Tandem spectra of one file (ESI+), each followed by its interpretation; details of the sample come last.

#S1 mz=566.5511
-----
264.2689 <100> (C18H34N+)
265.2724 <19>
282.2788 <14> (C18H36NO+)
252.2700 <10>
548.5391 <3>
284.2943 <3>
253.2744 <3>
283.2848 <2>
530.5299 <2>
-----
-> Head-group and chain ions give ceramide: Cer 18:1;O2/18:0, C36H71NO3, [M+H]+. Double-bond positions are not determined. RT 725 s.

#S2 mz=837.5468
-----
577.5191 <100> (C37H69O4+)
575.5023 <42> (C37H67O4+)
578.5215 <37>
576.5088 <17>
184.0727 <9>
579.5259 <9>
313.2752 <7>
239.2368 <6> (C16H31O+)
265.2536 <6> (C18H33O+)
123.1169 <4> (C9H15+)
263.2376 <3>
97.1025 <3>
782.5684 <3>
121.1011 <2>
95.0871 <2>
266.2554 <2>
-----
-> C43H82O13P+; most likely C43H81O13P as [M+H]+. No structure assigned. Class: Glycerophospholipids. RT 624 s.

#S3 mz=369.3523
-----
147.1169 <100> (C11H15+)
161.1323 <70> (C12H17+)
369.3512 <58> (C27H45+ (precursor))
109.1012 <46> (C8H13+)
135.1170 <42> (C10H15+)
95.0853 <33> (C7H11+)
175.1479 <27> (C13H19+)
133.1012 <26> (C10H13+)
121.1013 <22> (C9H13+)
105.0701 <22> (C8H9+)
149.1334 <21> (C11H17+)
259.2429 <17> (C19H31+)
123.1164 <15> (C9H15+)
243.2104 <14> (C18H27+)
215.1778 <14>
189.1643 <14> (C14H21+)
107.0851 <13> (C8H11+)
119.0860 <13> (C9H11+)
83.0853 <12> (C6H11+)
148.1210 <11>
145.1006 <10> (C11H13+)
159.1166 <10> (C12H15+)
-----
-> Composition C27H45+; not identified further. Class: Steroids and steroid derivatives. RT 663 s.

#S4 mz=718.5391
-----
577.5197 <100> (C37H69O4+)
578.5217 <45>
575.5027 <11> (C37H67O4+)
538.5231 <10>
579.5277 <7>
265.2542 <6>
306.2810 <6>
621.4877 <5>
282.2791 <5> (C18H36NO+)
239.2379 <5> (C16H31O+)
576.5059 <4>
95.0849 <4> (C7H11+)
313.2755 <4>
339.2915 <4>
308.2952 <3>
599.5063 <3>
539.5220 <3>
184.0760 <3>
109.0997 <3>
121.0998 <3>
125.1316 <2>
149.1326 <2>
-----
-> PE 34:1, C39H76NO8P, [M+H]+; phosphatidylethanolamine by its class-specific fragments. RT 628 s.

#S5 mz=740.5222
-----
599.5038 <100> (C39H67O4+)
600.5059 <45>
306.2790 <31> (C20H36NO+)
603.5341 <13> (C39H71O4+)
601.5097 <10>
263.2378 <10> (C18H31O+)
337.2731 <6> (C21H37O3+)
307.2816 <5>
95.0860 <4> (C7H11+)
164.0083 <4>
123.1179 <4>
81.0704 <3>
604.5381 <3>
109.1011 <3>
121.1010 <3>
149.1324 <3>
308.2940 <3>
264.2421 <3>
740.5172 <2> (C41H75NO8P+ (precursor))
175.1477 <2>
161.1335 <2>
602.5119 <2>
-----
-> phosphatidylethanolamine; PE 36:4; C41H74NO8P; [M+H]+. Sum composition; the individual chains are not resolved. RT 641 s.

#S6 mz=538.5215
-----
264.2689 <100> (C18H34N+)
265.2722 <22>
282.2799 <20> (C18H36NO+)
252.2691 <12> (C17H34N+)
283.2828 <5>
256.2628 <2>
520.5064 <2>
253.2725 <2>
-----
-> Fragments are those of a ceramide. Mass fits Cer 18:1;O2/16:0, C34H67NO3, as [M+H]+. RT 681 s.

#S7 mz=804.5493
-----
184.0734 <100>
633.5067 <66>
634.5076 <31>
146.9822 <23> (C2H5NaO4P+)
621.4841 <19>
804.5469 <15> (C44H80NNaO8P+ (precursor))
745.4761 <13> (C41H71NaO8P+)
635.5137 <11>
623.4998 <8>
746.4812 <8>
411.3504 <8>
185.0747 <7>
622.4918 <7> (C35H70NNaO4P+)
747.4893 <6>
599.5033 <5>
802.5875 <4>
86.0965 <4> (C5H12N+)
433.3315 <4> (C27H45O4+)
801.5790 <3>
461.3573 <3>
601.5208 <3>
748.4957 <3>
-----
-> Composition C44H80NNaO8P+; not identified further. Class: Glycerophospholipids. RT 603 s.

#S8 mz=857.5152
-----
283.0185 <100> (C6H13NaO9P+)
857.5148 <15> (C43H79NaO13P+ (precursor))
575.5038 <11> (C37H67O4+)
577.5181 <9>
284.0215 <8>
576.5120 <5>
578.5230 <4>
597.4875 <2>
599.5062 <2>
203.0521 <2>
285.0258 <2>
184.0729 <2>
123.0413 <2>
598.4982 <2>
-----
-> C43H79NaO13P+; most likely C43H79O13P as [M+Na]+. No structure assigned. Class: Glycerophospholipids. RT 643 s.

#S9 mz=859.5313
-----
283.0186 <100> (C6H13NaO9P+)
859.5291 <21> (C43H81NaO13P+ (precursor))
577.5192 <15> (C37H69O4+)
284.0230 <8>
578.5190 <6>
857.5129 <5>
599.5094 <4>
633.5115 <4>
575.5051 <3>
603.5344 <3>
184.0738 <3>
601.5176 <2>
109.1017 <2>
-----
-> C43H81NaO13P+; most likely C43H81O13P as [M+Na]+. No structure assigned. Class: Glycerophospholipids. RT 624 s.

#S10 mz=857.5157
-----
283.0192 <100> (C6H13NaO9P+)
857.5148 <19> (C43H79NaO13P+ (precursor))
575.5037 <12> (C37H67O4+)
284.0229 <7>
577.5167 <6> (C35H70NaO4+)
576.5062 <5>
597.4854 <4>
265.0092 <2>
578.5208 <2>
-----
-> C43H79NaO13P+; most likely C43H79O13P as [M+Na]+. No structure assigned. Class: Glycerophospholipids. RT 789 s.

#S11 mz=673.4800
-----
575.5020 <100> (C37H67O4+)
576.5060 <49>
577.5177 <14> (C37H69O4+)
263.2346 <13>
109.1008 <12> (C8H13+)
313.2738 <12> (C19H37O3+)
239.2398 <11>
155.0100 <9> (C3H8O5P+)
123.1177 <9> (C9H15+)
337.2760 <5>
135.1180 <5>
95.0854 <5> (C7H11+)
671.5744 <4>
573.4783 <4>
309.1317 <4>
121.1016 <4>
181.0825 <4>
98.9849 <4>
261.2194 <4>
576.4524 <4>
671.4820 <4>
671.3669 <3>
-----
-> C37H70O8P+; most likely C37H69O8P as [M+H]+. No structure assigned. Class: Glycerophospholipids. RT 684 s.

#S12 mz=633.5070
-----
633.5074 <100> (C37H70NaO6+ (precursor))
411.3466 <24> (C25H47O4+)
433.3269 <12>
439.3784 <8> (C27H51O4+)
183.1744 <7> (C12H23O+)
461.3606 <7> (C27H50NaO4+)
412.3495 <6>
155.1423 <4> (C10H19O+)
434.3326 <4>
383.3174 <3>
95.0853 <3> (C7H11+)
467.4154 <3>
489.3914 <2> (C29H54NaO4+)
405.3043 <2>
440.3883 <2>
109.1012 <2> (C8H13+)
85.1006 <2> (C6H13+)
413.3556 <1>
123.1177 <1> (C9H15+)
462.3647 <1>
211.2028 <1>
631.4472 <1>
-----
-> C37H70NaO6+; most likely C37H70O6 as [M+Na]+. No structure assigned. Class: Glycerolipids. RT 607 s.

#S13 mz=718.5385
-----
577.5192 <100> (C37H69O4+)
578.5219 <38>
601.5135 <20>
359.2564 <10>
623.5034 <9>
265.2523 <9> (C18H33O+)
621.4879 <9>
121.0997 <9>
579.5316 <8>
602.5158 <8>
599.5032 <8>
313.2710 <6>
308.2927 <6>
239.2416 <6>
247.2410 <5>
576.5013 <5>
607.3865 <5>
624.4966 <5> (C33H71NO7P+)
109.0972 <5>
149.1299 <4>
622.4858 <4>
663.4674 <4>
-----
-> phosphatidylethanolamine; PE 34:1; C39H76NO8P; [M+H]+. Sum composition; the individual chains are not resolved. RT 667 s.

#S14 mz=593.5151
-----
313.2743 <100> (C19H37O3+)
337.2738 <68> (C21H37O3+)
575.5038 <20> (C37H67O4+)
314.2770 <20>
338.2776 <17>
263.2379 <16> (C18H31O+)
95.0864 <11> (C7H11+)
576.5070 <10>
109.1012 <9> (C8H13+)
239.2365 <8> (C16H31O+)
245.2270 <7> (C18H29+)
257.2474 <6> (C16H33O2+)
123.1160 <5> (C9H15+)
137.1318 <5> (C10H17+)
97.1018 <5> (C7H13+)
81.0708 <5> (C6H9+)
133.1004 <5> (C10H13+)
83.0862 <4> (C6H11+)
161.1329 <4> (C12H17+)
163.1483 <4>
264.2395 <4>
189.1643 <3>
-----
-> C37H69O5+; most likely C37H68O5 as [M+H]+. No structure assigned. Class: Glycerolipids. RT 635 s.

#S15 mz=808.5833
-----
146.9819 <100> (C2H5NaO4P+)
808.5826 <77> (C44H84NNaO8P+ (precursor))
625.5169 <53>
749.5092 <46> (C41H75NaO8P+)
806.5683 <33>
623.5004 <26>
603.5349 <23>
626.5202 <23>
750.5115 <22>
747.4929 <21>
624.5062 <11>
604.5393 <10>
601.5199 <10> (C39H69O4+)
748.4961 <10>
86.0967 <10> (C5H12N+)
751.5182 <7>
627.5234 <6>
467.2533 <5> (C23H41NaO6P+)
602.5241 <4>
265.2539 <4>
184.0738 <3>
605.5436 <3>
-----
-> Ion formula probably C44H84NNaO8P+. Class: Glycerophospholipids. RT 790 s.

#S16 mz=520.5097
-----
264.2690 <100> (C18H34N+)
265.2720 <19>
282.2803 <15> (C18H36NO+)
252.2694 <11> (C17H34N+)
283.2809 <2>
-----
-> Fragments are those of a ceramide. Mass fits Cer 18:1;O2/16:0, C34H67NO3, as [M+H-H2O]+. RT 684 s.

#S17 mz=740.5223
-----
599.5032 <100> (C39H67O4+)
600.5067 <49>
306.2795 <36> (C20H36NO+)
603.5332 <16> (C39H71O4+)
601.5118 <10>
263.2364 <7> (C18H31O+)
307.2831 <7>
337.2741 <6> (C21H37O3+)
164.0081 <5>
740.5193 <4> (C41H75NO8P+ (precursor))
95.0861 <4> (C7H11+)
604.5380 <4>
308.2959 <3>
123.1161 <3>
577.5197 <3>
109.1012 <3>
135.1174 <2>
245.2241 <2>
161.1324 <2>
-----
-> phosphatidylethanolamine; PE 36:4; C41H74NO8P; [M+H]+. Sum composition; the individual chains are not resolved. RT 640 s.

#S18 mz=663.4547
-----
495.2663 <100> (C30H40O4P+)
551.3292 <60> (C34H48O4P+)
607.3913 <42> (C38H56O4P+)
496.2696 <37>
439.2038 <30> (C26H32O4P+)
552.3307 <25>
608.3957 <15>
663.4500 <12> (C42H64O4P+ (precursor))
383.1409 <7> (C22H24O4P+)
440.2069 <6>
497.2732 <6>
609.3992 <5>
553.3356 <4>
-----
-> [M+H]+ of Tris(2,4-di-tert-butylphenyl)phosphate (C42H63O4P); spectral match. CC(C)(C)c1cc(C(C)(C)C)ccc1OP(=O)(Oc1ccc(C(C)(C)C)cc1C(C)(C)C)Oc1ccc(C(C)(C)C)cc1C(C)(C)C. (Organic acids and derivatives > Organic phosphoric acids and derivatives). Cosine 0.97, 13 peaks. RT 713 s.

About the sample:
Source given for the study: food metagenome
Acquired on: maXis
Preparation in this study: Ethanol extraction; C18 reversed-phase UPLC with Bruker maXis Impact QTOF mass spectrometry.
Material: food
Extract: ethanol
Method: C18 RP-UPLC, Bruker maXis Impact QTOF
Study: ONR - Human Diet - QTOF
Accession: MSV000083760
